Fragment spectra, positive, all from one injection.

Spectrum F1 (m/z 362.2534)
top at m/z 59.0497 [C3H7O+] 81.0701 [C6H9+] 93.0700 [C7H9+] 95.0856 [C7H11+] 99.0442 [C5H7O2+] 99.0806 [C6H11O+] 107.0857 [C8H11+] 109.1013 [C8H13+] 121.1013 125.0962 133.1015 155.1069 [C9H15O2+] 291.1956 [C18H27O3+] 309.2052 [C18H29O4+].
Result: Ion C18H36NO6+, likely [M+NH4]+ of C18H32O6; structure open. Confidence 0.97. Retention 4.1 min.

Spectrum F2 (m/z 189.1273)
top at m/z 189.1274 [C13H17O+ precursor].
high at m/z 97.1013 [C7H13+] 107.0491 [C7H7O+] 109.0649 [C7H9O+] 125.0963 132.0808 146.0968 147.0806 [C10H11O+] 148.1123 172.1120.
mid at m/z 81.0701 [C6H9+] 108.0807 133.0647 [C9H9O+] 147.1162 [C11H15+].
Result: Composition C13H17O+; not identified further. Confidence 0.97. Retention 4.1 min.

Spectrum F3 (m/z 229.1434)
top at m/z 81.0338 [C5H5O+] 83.0858 [C6H11+] 193.1225 [C12H17O2+] 211.1331 [C12H19O3+].
high at m/z 67.0547 [C5H7+] 81.0701 [C6H9+] 95.0492 [C6H7O+] 95.0857 [C7H11+] 99.0442 [C5H7O2+] 107.0493 [C7H7O+] 109.1013 [C8H13+] 111.0805 [C7H11O+] 147.1168 [C11H15+] 175.1123 [C12H15O+].
Result: Ion C12H21O4+, likely [M+H]+ of C12H20O4; structure open. Confidence 0.97. Retention 4.1 min.
Ranked candidates for C12H20O4 [M+H]+: 9,12-Dioxo-dodecanoic acid, O=CCCC(=O)CCCCCCCC(=O)O 0.18 | 7-(3-hydroxy-6-oxabicyclo[3.1.0]hexan-2-yl)heptanoic acid, O=C(O)CCCCCCC1C(O)CC2OC21 0.04 | none of these 0.78

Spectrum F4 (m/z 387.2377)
top at m/z 97.1013 [C7H13+] 125.0962 189.1123 [C9H17O4+].
high at m/z 55.0548 [C4H7+] 81.0701 [C6H9+] 83.0858 [C6H11+] 107.0857 [C8H11+].
mid at m/z 67.0547 [C5H7+] 93.0700 [C7H9+] 95.0857 [C7H11+] 99.0442 [C5H7O2+] 135.0804 [C9H11O+] 143.1068 [C8H15O2+] 153.0910 [C9H13O2+].
Result: Tentative composition C20H35O7+. Confidence 0.76. Retention 4.1 min.

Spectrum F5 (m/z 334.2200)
top at m/z 83.0857 [C6H11+] 111.0806 [C7H11O+] 129.0911 [C7H13O2+] 175.0968 [C8H15O4+].
high at m/z 95.0857 [C7H11+] 97.1014 [C7H13+] 107.0855 [C8H11+] 125.0962 157.0867 [C8H13O3+] 189.1120 [C9H17O4+].
mid at m/z 55.0547 [C4H7+] 81.0701 [C6H9+] 93.0701 [C7H9+] 121.1013.
Result: Ion C16H32NO6+, likely [M+NH4]+ of C16H28O6; structure open. Confidence 0.98. Retention 4.2 min.

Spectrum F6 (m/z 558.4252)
top at m/z 59.0497 [C3H7O+].
high at m/z 117.0911 [C6H13O2+].
mid at m/z 57.0340 [C3H5O+] 175.1331 [C9H19O3+].
low at m/z 81.0702 97.0651 99.0804 101.0962 107.0855 115.0756 [C6H11O2+] 125.0962 143.1068 233.1747 [C12H25O4+] 447.3484.
Result: Best structure, with high confidence: PPG (9), CC(O)COC(C)COC(C)COC(C)COC(C)COC(C)COC(C)COC(C)COC(C)CO (C27H56O10, [M+NH4]+). Likely class: Organooxygen compounds. Confidence 0.96. Retention 4.2 min.
Ranked candidates for C27H56O10 [M+NH4]+: PPG (9), CC(O)COC(C)COC(C)COC(C)COC(C)COC(C)COC(C)COC(C)COC(C)CO 0.96 | none of these 0.04

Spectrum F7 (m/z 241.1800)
top at m/z 71.0859 [C5H11+] 107.0857 [C8H11+] 125.0963.
high at m/z 99.0806 [C6H11O+].
mid at m/z 69.0703 [C5H9+] 81.0702 [C6H9+] 83.0495 [C5H7O+] 83.0857 [C6H11+] 93.0698 [C7H9+] 95.0857 [C7H11+] 99.0443 121.1012 143.1068 223.1704 [C14H23O2+].
Result: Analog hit: FA 18:3;O | [M+H]+ | delta -54.0470 | -C4H6. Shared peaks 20, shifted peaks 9. Ion C14H25O3+, neutral C14H24O3. The scaffold is a hypothesis. Retention 4.2 min.

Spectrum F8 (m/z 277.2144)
top at m/z 81.0702 [C6H9+] 93.0700 [C7H9+] 95.0857 [C7H11+] 107.0857 [C8H11+] 121.1013 135.1170 [C10H15+] 277.2162 [C18H29O2+ precursor].
high at m/z 67.0547 [C5H7+] 79.0545 [C6H7+] 109.1014 [C8H13+] 119.0856 [C9H11+] 125.0965 133.1014 149.1327 [C11H17+].
Result: Composition C18H29O2+; not identified further. Likely class: Prenol lipids. Confidence 1.00. Retention 4.2 min.

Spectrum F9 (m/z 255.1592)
top at m/z 195.1382 [C12H19O2+].
mid at m/z 57.0704 [C4H9+] 81.0701 [C6H9+] 95.0857 [C7H11+] 107.0856 [C8H11+] 109.1014 [C8H13+] 125.0962 137.0964 [C9H13O+] 139.0756 [C8H11O2+] 149.1329 [C11H17+] 151.1483 [C11H19+] 167.1433 [C11H19O+] 191.1432 [C13H19O+] 255.1583 [C14H23O4+ precursor].
Result: Composition C14H23O4+; not identified further. Confidence 0.99. Retention 4.2 min.

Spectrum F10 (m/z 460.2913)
top at m/z 217.1438 [C11H21O4+] 227.1281 [C12H19O4+].
high at m/z 95.0857 [C7H11+] 99.0443 [C5H7O2+] 107.0857 [C8H11+] 125.0961 135.1169 [C10H15+] 163.1119 [C11H15O+] 283.1538 [C15H23O5+] 425.2550 [C23H37O7+].
mid at m/z 59.0498 [C3H7O+] 93.0698 [C7H9+] 97.1012 [C7H13+] 119.0860 [C9H11+].
Result: Ion C23H42NO8+, likely [M+NH4]+ of C23H38O8; structure open. Confidence 0.98. Retention 4.2 min.

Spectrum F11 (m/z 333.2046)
top at m/z 333.2041 [C18H30NaO4+ precursor].
high at m/z 287.2000 [C17H28NaO2+].
mid at m/z 67.0546 [C5H7+] 81.0702 [C6H9+] 93.0700 [C7H9+] 95.0856 [C7H11+] 107.0856 [C8H11+] 109.0646 [C7H9O+] 109.1016 [C8H13+] 121.1013 133.1010 269.1888 [C17H26NaO+] 279.2307 315.1951 [C18H28NaO3+].
Result: Composition C18H30NaO4+; not identified further. Another ion of the same compound would help confirm this. Confidence 0.97. Retention 4.2 min.

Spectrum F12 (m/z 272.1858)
top at m/z 195.1382 [C12H19O2+] 255.1589 [C14H23O4+].
mid at m/z 69.0703 [C5H9+] 71.0495 [C4H7O+] 81.0702 [C6H9+] 83.0859 [C6H11+] 93.0700 [C7H9+] 95.0857 [C7H11+] 107.0857 [C8H11+] 109.1013 [C8H13+] 121.1014 133.1013 151.1121 [C10H15O+] 237.1853.
Result: Composition C14H26NO4+; not identified further. Confidence 0.97. Retention 4.2 min.

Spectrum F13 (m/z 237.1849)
top at m/z 71.0496 [C4H7O+] 127.1119 [C8H15O+] 133.1013 151.1120 [C10H15O+].
high at m/z 81.0702 [C6H9+] 93.0702 [C7H9+] 95.0857 [C7H11+] 107.0857 [C8H11+] 109.0650 [C7H9O+] 109.1014 [C8H13+] 121.1014 145.1013 155.1069 [C9H15O2+] 237.1842 [C15H25O2+ precursor].
Result: Composition C15H25O2+; not identified further. Confidence 1.00. Retention 4.3 min.

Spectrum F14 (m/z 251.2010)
top at m/z 81.0702 [C6H9+] 93.0701 [C7H9+] 95.0857 [C7H11+] 109.1015 [C8H13+] 251.2013 [C16H27O2+ precursor].
high at m/z 67.0547 [C5H7+] 85.0649 [C5H9O+] 105.0702 [C8H9+] 107.0856 [C8H11+] 121.1013 133.1013 147.1170 [C11H15+] 175.1118 206.1536.
Result: Composition C16H27O2+; not identified further. Likely class: Fatty Acyls. Confidence 1.00. Retention 4.3 min.

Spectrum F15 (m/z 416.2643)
top at m/z 99.0442 [C5H7O2+] 193.1225 [C12H17O2+] 211.1332 [C12H19O3+].
high at m/z 85.0650 [C5H9O+] 101.0599 [C5H9O2+] 113.0599 [C6H9O2+] 133.1013 175.1120 [C12H15O+].
mid at m/z 55.0548 [C4H7+] 95.0857 [C7H11+] 125.0962 129.0548 [C6H9O3+] 147.1170 [C11H15+] 165.1277 [C11H17O+].
Result: Ion C21H38NO7+, likely [M+NH4]+ of C21H34O7; structure open. Confidence 0.97. Retention 4.3 min.

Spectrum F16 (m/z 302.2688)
top at m/z 60.0449 [C2H6NO+].
high at m/z 95.0856 [C7H11+] 109.1014 [C8H13+] 266.2477 [C17H32NO+].
mid at m/z 67.0547 [C5H7+] 69.0703 [C5H9+] 81.0702 [C6H9+] 97.0650 [C6H9O+] 107.0857 [C8H11+] 119.0858 [C9H11+] 121.1012 133.1013 203.1799 [C15H23+] 267.1966.
Result: Ion C17H36NO3+, likely [M+H]+ of C17H35NO3; structure open. Confidence 0.97. Retention 4.3 min.

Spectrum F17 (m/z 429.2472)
top at m/z 93.0700 [C7H9+] 95.0856 [C7H11+] 97.1014 [C7H13+] 99.0443 [C5H7O2+] 107.0856 [C8H11+] 119.0858 [C9H11+] 121.1014 125.0962 139.1118 [C9H15O+].
high at m/z 81.0701 [C6H9+] 109.1013 [C8H13+] 123.0803 133.0650 [C9H9O+] 163.1115 [C11H15O+].
Result: Composition C22H37O8+; not identified further. Confidence 0.98. Retention 4.3 min.

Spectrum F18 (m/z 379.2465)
top at m/z 93.0700 [C7H9+] 95.0856 [C7H11+] 107.0856 [C8H11+] 109.1014 [C8H13+] 121.1014 125.0963 209.1173 [C12H17O3+] 379.2456 [C22H35O5+ precursor].
high at m/z 81.0700 [C6H9+] 109.0650 [C7H9O+] 119.0857 [C9H11+] 127.1118 [C8H15O+] 147.1170 [C11H15+] 149.1322 [C11H17+].
Result: Ion C22H35O5+, likely [M+H]+ of C22H34O5; structure open. Confidence 0.83. Retention 4.3 min.

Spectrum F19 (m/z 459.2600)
top at m/z 107.0856 [C8H11+] 109.1013 [C8H13+] 125.0962 133.1013 151.1120 [C10H15O+] 227.1280 [C12H19O4+] 245.1389 [C12H21O5+] 253.1435 [C14H21O4+].
high at m/z 81.0702 [C6H9+] 95.0858 [C7H11+] 97.1013 [C7H13+] 99.0442 [C5H7O2+] 189.1123 [C9H17O4+] 271.1545 [C14H23O5+].
Result: Composition C23H39O9+; not identified further. Confidence 0.96. Retention 4.4 min.

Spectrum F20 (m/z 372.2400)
top at m/z 167.1069 [C10H15O2+].
high at m/z 107.0856 [C8H11+].
mid at m/z 97.1012 [C7H13+] 109.1013 [C8H13+] 121.1012 125.0962 149.0962 [C10H13O+] 189.1122 [C9H17O4+] 355.2124 [C19H31O6+].
low at m/z 67.0546 [C5H7+] 81.0700 [C6H9+] 83.0856 93.0699 [C7H9+] 95.0856 [C7H11+].
Result: Ion C19H34NO6+, likely [M+NH4]+ of C19H30O6; structure open. Confidence 0.93. Retention 4.4 min.

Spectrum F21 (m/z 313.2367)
top at m/z 81.0702 [C6H9+] 95.0857 [C7H11+] 125.0963 189.1124 [C9H17O4+] 277.2161 [C18H29O2+].
high at m/z 67.0547 [C5H7+] 83.0858 [C6H11+] 93.0702 [C7H9+] 97.1014 [C7H13+] 107.0857 [C8H11+] 109.1015 [C8H13+] 121.1014 277.1800 295.2261 [C18H31O3+].
Result: Ion C18H33O4+, likely [M+H]+ of C18H32O4; structure open. Confidence 0.74. Retention 4.4 min.

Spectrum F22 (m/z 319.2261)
top at m/z 255.2109 [C19H27+] 273.2212 [C19H29O+].
high at m/z 109.1013 [C8H13+] 123.1169 [C9H15+] 147.1169 [C11H15+] 151.1120 [C10H15O+] 301.2160 [C20H29O2+] 319.2260 [C20H31O3+ precursor].
mid at m/z 107.0856 [C8H11+] 133.1013 163.1120 [C11H15O+] 173.1328 [C13H17+] 193.1225 [C12H17O2+] 199.1483 [C15H19+].
Result: Composition C20H31O3+; not identified further. Likely class: Prenol lipids. Confidence 1.00. Retention 4.4 min.

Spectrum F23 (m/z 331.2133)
top at m/z 125.0962 189.1123 [C9H17O4+].
high at m/z 97.1013 [C7H13+].
mid at m/z 55.0548 [C4H7+] 67.0546 [C5H7+] 81.0701 [C6H9+] 83.0858 [C6H11+] 107.0856 [C8H11+] 135.0805 [C9H11O+] 143.1068 [C8H15O2+] 153.0912 [C9H13O2+] 171.1017 [C9H15O3+] 279.1953.
low at m/z 93.0701 [C7H9+].
Result: Ion C17H31O6+, likely [M+H]+ of C17H30O6; structure open. Confidence 0.98. Retention 4.4 min.
Ranked candidates for C17H30O6 [M+H]+: O=C(O)CCCCCCCOC(=O)CCCCCCCC(=O)O (in silico) 0.10 | none of these 0.90

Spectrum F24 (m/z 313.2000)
top at m/z 97.1013 [C7H13+] 125.0962 189.1123 [C9H17O4+].
high at m/z 55.0548 [C4H7+] 81.0701 [C6H9+] 83.0857 [C6H11+] 93.0701 [C7H9+] 95.0856 [C7H11+] 107.0857 [C8H11+] 277.2159.
mid at m/z 67.0546 [C5H7+] 69.0703 [C5H9+] 109.1012 [C8H13+] 121.1012.
Result: Tentative composition C17H29O5+. Confidence 0.88. Retention 4.4 min.

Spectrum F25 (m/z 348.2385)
top at m/z 125.0963 189.1123 [C9H17O4+].
high at m/z 97.1014 [C7H13+].
mid at m/z 81.0701 [C6H9+] 83.0857 [C6H11+] 93.0700 [C7H9+] 95.0857 [C7H11+] 107.0857 [C8H11+] 109.1014 [C8H13+] 135.0804 [C9H11O+] 143.1070 [C8H15O2+] 171.1023 [C9H15O3+] 183.1024 [C10H15O3+] 313.2017 [C17H29O5+].
Result: Ion C17H34NO6+, likely [M+NH4]+ of C17H30O6; structure open. Likely class: Fatty Acyls. Confidence 0.97. Retention 4.5 min.

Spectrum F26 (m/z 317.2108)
top at m/z 317.2108 [C20H29O3+ precursor].
high at m/z 271.2054 [C19H27O+].
mid at m/z 95.0856 [C7H11+] 123.0805 123.1169 [C9H15+] 149.0962 [C10H13O+] 175.1119 [C12H15O+] 183.1019 [C10H15O3+] 197.1330 [C15H17+] 211.1484 [C16H19+] 215.1434 [C15H19O+] 243.2106 [C18H27+] 253.1951 [C19H25+] 299.1999 [C20H27O2+].
Result: Composition C20H29O3+; not identified further. Likely class: Prenol lipids. Confidence 1.00. Retention 4.5 min.

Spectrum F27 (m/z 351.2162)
top at m/z 351.2154 [C20H31O5+ precursor].
high at m/z 333.2061 [C20H29O4+].
mid at m/z 81.0701 [C6H9+] 89.0598 93.0701 [C7H9+] 95.0856 [C7H11+] 107.0857 [C8H11+] 109.1013 [C8H13+] 119.0856 [C9H11+] 121.1013 125.0961 133.1012 149.0972 [C10H13O+] 167.1068 [C10H15O2+].
Result: Composition C20H31O5+; not identified further. Confidence 1.00. Retention 4.5 min.

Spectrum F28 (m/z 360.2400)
top at m/z 95.0857 [C7H11+] 97.1014 [C7H13+] 99.0805 [C6H11O+] 125.0963 189.1124 [C9H17O4+] 209.1177 227.1277 [C12H19O4+] 307.1901 [C18H27O4+].
high at m/z 71.0859 [C5H11+] 81.0702 [C6H9+] 93.0700 [C7H9+] 107.0856 [C8H11+] 153.1276 [C10H17O+] 181.1228 [C11H17O2+].
Result: Ion C18H34NO6+, likely [M+NH4]+ of C18H30O6; structure open. Confidence 0.98. Retention 4.5 min.

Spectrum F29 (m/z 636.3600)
top at m/z 125.0963 189.1122 [C9H17O4+] 227.1281 [C12H19O4+].
high at m/z 97.1014 [C7H13+] 213.1123 [C11H17O4+] 431.2290 [C21H35O9+].
mid at m/z 83.0858 [C6H11+] 95.0857 [C7H11+] 109.1014 [C8H13+] 111.0806 [C7H11O+] 175.0969 [C8H15O4+] 245.1371 [C12H21O5+] 413.2166 [C21H33O8+] 415.2339 [C21H35O8+].
Result: Ion C30H54NO13+, likely [M+NH4]+ of C30H50O13; structure open. Confidence 0.98. Retention 4.5 min.

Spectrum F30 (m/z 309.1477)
top at m/z 107.0492 [C7H7O+] 133.0649 [C9H9O+] 137.0598 [C8H9O2+] 162.0678 [C10H10O2+•] 309.1476 [C20H21O3+ precursor].
high at m/z 105.0701 [C8H9+] 147.0441 [C9H7O2+] 147.0806 [C10H11O+] 161.0599 [C10H9O2+] 185.0962 [C13H13O+] 235.0756 [C16H11O2+] 267.1016 [C17H15O3+] 277.1223 [C19H17O2+] 291.1951.
Result: Composition C20H21O3+; not identified further. Confidence 0.98. Retention 4.5 min.

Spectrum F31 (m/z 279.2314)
top at m/z 67.0546 [C5H7+] 81.0701 [C6H9+] 95.0856 [C7H11+] 109.1014 [C8H13+] 121.1013.
high at m/z 69.0703 [C5H9+] 93.0700 [C7H9+] 107.0857 [C8H11+] 119.0856 [C9H11+] 125.0599 [C7H9O2+] 133.1013 135.1169 [C10H15+] 175.1484 [C13H19+] 279.2315 [C18H31O2+ precursor].
Result: Composition C18H31O2+; not identified further. Likely class: Fatty Acyls. Confidence 1.00. Retention 4.5 min.

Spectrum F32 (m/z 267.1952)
top at m/z 249.1849 [C16H25O2+] 267.1953 [C16H27O3+ precursor].
high at m/z 57.0704 [C4H9+] 71.0495 [C4H7O+] 81.0700 [C6H9+] 93.0699 [C7H9+] 95.0856 [C7H11+] 107.0857 [C8H11+] 109.0648 [C7H9O+] 109.1013 [C8H13+] 121.1013 123.0806 133.1012 209.1167.
Result: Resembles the [M+H-H2O]+ spectrum of FA 18:3;O2 (m/z 293.2111); the precursor differs by -C2H2. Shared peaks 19, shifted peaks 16. That gives C16H27O3+. The formula is firmer than the structure. Retention 4.6 min.

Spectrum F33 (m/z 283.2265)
top at m/z 81.0701 [C6H9+] 95.0856 [C7H11+] 107.0493 [C7H7O+] 109.1012 [C8H13+] 265.2159 [C17H29O2+].
high at m/z 67.0546 [C5H7+] 69.0702 [C5H9+] 71.0859 [C5H11+] 93.0700 [C7H9+] 99.0805 [C6H11O+] 107.0855 [C8H11+] 121.1014 135.1169 [C10H15+] 242.2843.
Result: Composition C17H31O3+; not identified further. Confidence 0.98. Retention 4.6 min.

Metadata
Sample origin: Homo sapiens
Mass spectrometer: Q Exactive
Run details: extract: ethanol-water (9:1); clinical group: healthy; material: vagina; method: C18 positive ESI, Q Exactive
Project: Amerindians UrbanizationGradient
Repository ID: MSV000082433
